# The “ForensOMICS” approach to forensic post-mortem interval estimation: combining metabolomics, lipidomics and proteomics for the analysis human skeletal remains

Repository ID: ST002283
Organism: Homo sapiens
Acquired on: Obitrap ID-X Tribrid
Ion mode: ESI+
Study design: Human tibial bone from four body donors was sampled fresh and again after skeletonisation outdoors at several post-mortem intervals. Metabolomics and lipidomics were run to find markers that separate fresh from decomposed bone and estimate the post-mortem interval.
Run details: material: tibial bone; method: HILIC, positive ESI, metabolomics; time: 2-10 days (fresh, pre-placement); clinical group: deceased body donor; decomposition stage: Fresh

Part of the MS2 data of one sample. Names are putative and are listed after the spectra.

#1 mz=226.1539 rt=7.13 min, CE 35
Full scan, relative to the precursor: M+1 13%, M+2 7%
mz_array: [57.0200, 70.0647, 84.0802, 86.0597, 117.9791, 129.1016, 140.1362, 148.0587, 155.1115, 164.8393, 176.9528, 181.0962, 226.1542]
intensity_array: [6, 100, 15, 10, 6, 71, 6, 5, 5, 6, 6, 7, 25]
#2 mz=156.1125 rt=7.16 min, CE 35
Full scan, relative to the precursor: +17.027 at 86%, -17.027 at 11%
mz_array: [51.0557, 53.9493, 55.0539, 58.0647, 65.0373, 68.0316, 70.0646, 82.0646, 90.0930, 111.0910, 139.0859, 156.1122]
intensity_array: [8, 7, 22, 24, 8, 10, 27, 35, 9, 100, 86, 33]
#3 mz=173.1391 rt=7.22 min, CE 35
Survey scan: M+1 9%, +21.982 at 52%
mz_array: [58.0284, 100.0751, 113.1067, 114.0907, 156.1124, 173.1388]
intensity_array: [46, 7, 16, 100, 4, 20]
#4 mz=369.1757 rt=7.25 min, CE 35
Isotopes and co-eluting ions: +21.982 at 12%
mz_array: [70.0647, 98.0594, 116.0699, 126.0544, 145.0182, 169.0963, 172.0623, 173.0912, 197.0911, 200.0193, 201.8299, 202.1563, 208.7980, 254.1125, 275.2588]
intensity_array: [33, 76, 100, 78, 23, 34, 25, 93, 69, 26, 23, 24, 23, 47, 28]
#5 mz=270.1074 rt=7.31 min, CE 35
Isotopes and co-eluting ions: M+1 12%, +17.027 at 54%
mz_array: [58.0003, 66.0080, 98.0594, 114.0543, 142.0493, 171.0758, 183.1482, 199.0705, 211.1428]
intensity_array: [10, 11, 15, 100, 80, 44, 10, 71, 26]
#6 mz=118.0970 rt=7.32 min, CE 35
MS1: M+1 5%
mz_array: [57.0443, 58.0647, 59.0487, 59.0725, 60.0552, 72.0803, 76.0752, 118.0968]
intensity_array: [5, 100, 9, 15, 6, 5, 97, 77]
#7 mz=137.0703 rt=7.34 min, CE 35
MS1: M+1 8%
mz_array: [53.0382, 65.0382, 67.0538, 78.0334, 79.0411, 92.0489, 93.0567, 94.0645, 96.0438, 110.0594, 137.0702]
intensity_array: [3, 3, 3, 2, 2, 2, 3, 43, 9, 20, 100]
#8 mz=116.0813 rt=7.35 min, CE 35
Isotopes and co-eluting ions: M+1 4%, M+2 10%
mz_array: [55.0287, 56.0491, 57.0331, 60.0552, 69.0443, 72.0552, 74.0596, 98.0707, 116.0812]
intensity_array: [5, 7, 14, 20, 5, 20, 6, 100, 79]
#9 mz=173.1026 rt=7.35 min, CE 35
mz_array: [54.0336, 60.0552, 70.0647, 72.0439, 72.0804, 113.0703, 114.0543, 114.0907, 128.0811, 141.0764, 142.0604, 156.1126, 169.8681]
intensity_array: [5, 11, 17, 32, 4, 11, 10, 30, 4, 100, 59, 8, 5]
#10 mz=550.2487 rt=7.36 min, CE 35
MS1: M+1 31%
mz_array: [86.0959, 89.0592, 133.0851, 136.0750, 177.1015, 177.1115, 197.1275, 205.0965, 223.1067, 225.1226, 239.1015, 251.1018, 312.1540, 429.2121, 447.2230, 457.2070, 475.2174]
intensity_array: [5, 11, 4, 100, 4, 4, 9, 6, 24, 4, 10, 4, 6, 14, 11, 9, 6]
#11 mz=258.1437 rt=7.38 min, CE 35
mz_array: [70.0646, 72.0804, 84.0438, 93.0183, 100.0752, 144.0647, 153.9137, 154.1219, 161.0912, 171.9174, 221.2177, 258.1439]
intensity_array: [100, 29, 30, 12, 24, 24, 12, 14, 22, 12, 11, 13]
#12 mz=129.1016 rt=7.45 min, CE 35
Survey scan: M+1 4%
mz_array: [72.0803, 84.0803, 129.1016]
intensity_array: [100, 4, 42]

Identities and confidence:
1 (226.1539): Ion formula C11H20N3O2+; adduct and structure open. Class: Carboxylic acids and derivatives. (p = 1.00).
Fragment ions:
  70.0647: C4H8N+
  84.0802: C5H10N+
  86.0597: C4H8NO+
  129.1016: C6H13N2O+ loss of C5H7NO
  181.0962: C9H13N2O2+ loss of C2H7N
  226.1542: C11H20N3O2+ precursor
Chance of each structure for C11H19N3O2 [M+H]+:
  N-(2-oxoazepan-3-yl)pyrrolidine-2-carboxamide, O=C(NC1CCCCNC1=O)C1CCCN1 0.15
  none of these 0.85
2 (156.1125): Ion formula C7H14N3O+; adduct and structure open. Class: Carboxylic acids and derivatives.
Fragment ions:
  55.0539: C4H7+
  58.0647: C3H8N+ loss of C4H6N2O
  65.0373: C5H5+ loss of C2H9N3O
  70.0646: C4H8N+ loss of C3H6N2O
  82.0646: C5H8N+ loss of C2H6N2O
  111.0910: C6H11N2+ loss of CH3NO
  139.0859: C7H11N2O+ loss of NH3
  156.1122: C7H14N3O+ precursor
3 (173.1391): Ion C7H17N4O+, likely [M+H]+ of C7H16N4O; structure open. Class: Carboxylic acids and derivatives.
Fragment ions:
  58.0284: C2H4NO+
  100.0751: C5H10NO+ loss of C2H7N3
  113.1067: C6H13N2+ loss of CH4N2O
  114.0907: C6H12NO+ loss of CH5N3
  156.1124: C7H14N3O+ loss of NH3
  173.1388: C7H17N4O+ precursor
Chance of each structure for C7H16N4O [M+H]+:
  5-(diaminomethylideneamino)-N-methylpentanamide, CNC(=O)CCCCN=C(N)N 0.43
  none of these 0.57
4 (369.1757): Ion C16H25N4O6+, likely [M+H]+ of C16H24N4O6; structure open.
Fragment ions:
  70.0647: C4H8N+
  98.0594: C5H8NO+
  116.0699: C5H10NO2+
  126.0544: C6H8NO2+
  169.0963: C8H13N2O2+
  172.0623: C10H8N2O+•
  173.0912: C7H13N2O3+
  197.0911: C9H13N2O3+
  254.1125: C11H16N3O4+
Chance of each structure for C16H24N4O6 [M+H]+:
  CC(NC(=O)C1CCCN1C=O)C(=O)NCC(=O)N1CCCC1C(=O)O (in silico) 0.22
  none of these 0.78
5 (270.1074): Tentative composition C11H16N3O5+.
Fragment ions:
  98.0594: C5H8NO+
  114.0543: C5H8NO2+
  142.0493: C6H8NO3+
  171.0758: C7H11N2O3+ loss of C4H5NO2
  199.0705: C8H11N2O4+ loss of C3H5NO
6 (118.0970): Ion C4H12N3O+, likely [M+H]+ of C4H11N3O; structure open. Class: Organonitrogen compounds.
Fragment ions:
  57.0443: C2H5N2+ loss of C2H7NO
  58.0647: C3H8N+ loss of CH4N2O
  59.0487: C3H7O+ loss of CH5N3
  76.0752: C3H10NO+ loss of CH2N2
  118.0968: C4H12N3O+ precursor
Chance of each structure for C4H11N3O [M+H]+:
  2-(3-hydroxypropyl)guanidine, N=C(N)NCCCO 0.44
  none of these 0.56
7 (137.0703): C7H9N2O, seen as [M]+. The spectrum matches 1-Methylnicotinamide, C(N)(=O)c1ccc[n+](C)c1 (MSI level 2). Compound class: Organoheterocyclic compounds > Pyridines and derivatives.
Fragment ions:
  53.0382: C4H5+ loss of C3H4N2O
  65.0382: C5H5+ loss of C2H4N2O
  67.0538: C5H7+ loss of C2H2N2O
  78.0334: C5H4N+ loss of C2H5NO
  92.0489: C6H6N+ loss of CH3NO
  94.0645: C6H8N+ loss of HNCO
  96.0438: C5H6NO+ loss of C2H3N
  110.0594: C6H8NO+ loss of HCN
  137.0702: C7H9N2O+ precursor
8 (116.0813): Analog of 3-Guanidinopropionic acid (N=C(N)NCCC(=O)O); mass difference -15.9949, -O. Likely C4H9N3O, observed as [M+H]+. Treat the relationship as a lead only.
Fragment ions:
  56.0491: C3H6N+ loss of CH4N2O
  57.0331: C3H5O+ loss of CH5N3
  98.0707: C4H8N3+ loss of H2O
  116.0812: C4H10N3O+ precursor
9 (173.1026): Ion formula C6H13N4O2+; adduct and structure open.
Fragment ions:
  54.0336: C3H4N+
  70.0647: C4H8N+
  72.0439: C3H6NO+
  72.0804: C4H10N+
  113.0703: C5H9N2O+ loss of CH4N2O
  114.0543: C5H8NO2+ loss of CH5N3
  128.0811: C5H10N3O+ loss of CH3NO
  141.0764: C5H9N4O+ loss of CH4O
  142.0604: C5H8N3O2+ loss of CH5N
10 (550.2487): Ion C25H36N5O9+, likely [M+H]+ of C25H35N5O9; structure open. Class: Polypeptides. (p = 0.97).
Fragment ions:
  86.0959: C5H12N+
  89.0592: C4H9O2+
  133.0851: C6H13O3+
  136.0750: C8H10NO+
  177.1015: C10H13N2O+
  197.1275: C10H17N2O2+
  205.0965: C11H13N2O2+
  223.1067: C11H15N2O3+
  225.1226: C11H17N2O3+
  239.1015: C11H15N2O4+
  251.1018: C12H15N2O4+
  312.1540: C14H22N3O5+
  457.2070: C23H29N4O6+ loss of C2H7NO3
Chance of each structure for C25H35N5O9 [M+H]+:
  CC(C)CC(NC(=O)C1CCC(=O)N1)C(=O)NC(CO)C(=O)NC(Cc1ccc(O)cc1)C(=O)NCC(=O)O (in silico) 0.12
  CCC(C)C(NC(=O)C1CCC(=O)N1)C(=O)NC(CO)C(=O)NC(Cc1ccc(O)cc1)C(=O)NCC(=O)O (in silico) 0.04
  none of these 0.84
11 (258.1437): Ion C11H20N3O4+, likely [M+H]+ of C11H19N3O4; structure open. Class: Carboxylic acids and derivatives.
Fragment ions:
  70.0646: C4H8N+
  72.0804: C4H10N+
  84.0438: C4H6NO+
  93.0183: C2H5O4+
  100.0752: C5H10NO+
  144.0647: C6H10NO3+
  154.1219: C9H16NO+
  161.0912: C6H13N2O3+ loss of C5H7NO
  258.1439: C11H20N3O4+ precursor
Chance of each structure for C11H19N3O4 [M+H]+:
  COC(=O)C(CCC(N)=O)NC(=O)C1CCCN1 (in silico) 0.16
  none of these 0.84
12 (129.1016): Ion C6H13N2O+, likely [M+H]+ of C6H12N2O; structure open. Class: Carboxylic acids and derivatives. (p = 0.98).
Fragment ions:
  72.0803: C4H10N+ loss of C2H3NO
  84.0803: C5H10N+ loss of CH3NO
  129.1016: C6H13N2O+ precursor
Chance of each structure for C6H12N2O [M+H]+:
  2-amino-1-pyrrolidin-1-ylethanone, NCC(=O)N1CCCC1 0.32
  none of these 0.68
